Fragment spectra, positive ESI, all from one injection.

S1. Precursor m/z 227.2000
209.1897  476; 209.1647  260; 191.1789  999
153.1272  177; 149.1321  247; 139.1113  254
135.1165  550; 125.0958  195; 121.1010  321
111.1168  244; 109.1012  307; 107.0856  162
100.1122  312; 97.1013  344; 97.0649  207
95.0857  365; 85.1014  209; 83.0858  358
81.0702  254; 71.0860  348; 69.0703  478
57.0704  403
Ion formula C14H27O2+; adduct and structure open. (p = 1.00). RT = 14.3 min.
Peak assignments: 57.0704: C4H9+; 69.0703: C5H9+; 71.0860: C5H11+; 81.0702: C6H9+; 83.0858: C6H11+; 85.1014: C6H13+; 95.0857: C7H11+; 97.0649: C6H9O+; 97.1013: C7H13+; 107.0856: C8H11+; 109.1012: C8H13+; 111.1168: C8H15+; 121.1010: C9H13+; 125.0958: C8H13O+; 139.1113: C9H15O+; 149.1321: C11H17+; 153.1272: C10H17O+; 191.1789: C14H23+; 209.1897: C14H25O+

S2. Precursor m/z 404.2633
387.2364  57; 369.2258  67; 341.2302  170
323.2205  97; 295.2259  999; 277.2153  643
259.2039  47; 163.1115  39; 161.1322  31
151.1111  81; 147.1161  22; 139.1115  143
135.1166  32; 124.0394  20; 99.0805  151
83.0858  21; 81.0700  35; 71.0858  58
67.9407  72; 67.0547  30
Likely formula C20H34O7 ([M+NH4]+, ion C20H38NO7+). (p = 0.90). RT = 14.3 min.
Peak assignments: 71.0858: C5H11+; 99.0805: C6H11O+; 139.1115: C9H15O+; 151.1111: C10H15O+; 277.2153: C18H29O2+; 295.2259: C18H31O3+; 323.2205: C19H31O4+; 369.2258: C20H33O6+; 387.2364: C20H35O7+

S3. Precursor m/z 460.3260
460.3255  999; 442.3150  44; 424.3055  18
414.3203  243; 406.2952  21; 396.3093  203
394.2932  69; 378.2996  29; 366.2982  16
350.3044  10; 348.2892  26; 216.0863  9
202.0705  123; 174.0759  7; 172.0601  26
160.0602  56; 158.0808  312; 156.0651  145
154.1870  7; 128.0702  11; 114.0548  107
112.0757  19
Likely formula C24H45NO7 ([M+H]+, ion C24H46NO7+). (p = 0.86). RT = 14.3 min.
Peak assignments: 112.0757: C6H10NO+; 114.0548: C5H8NO2+; 156.0651: C7H10NO3+; 158.0808: C7H12NO3+; 160.0602: C6H10NO4+; 172.0601: C7H10NO4+; 202.0705: C8H12NO5+; 348.2892: C22H38NO2+; 378.2996: C23H40NO3+; 394.2932: C23H40NO4+; 396.3093: C23H42NO4+; 406.2952: C24H40NO4+; 414.3203: C23H44NO5+; 424.3055: C24H42NO5+; 442.3150: C24H44NO6+; 460.3255: C24H46NO7+ precursor

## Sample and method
Organism or sample type: Solanum
MS platform: Q Exactive Plus
Preparation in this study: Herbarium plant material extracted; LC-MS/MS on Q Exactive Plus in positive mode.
Material: herbarium plant specimen
Method: positive mode, Q Exactive Plus
Project: RFA Herbarium Solanum samples 2018
Tags: Solanum, Herbarium
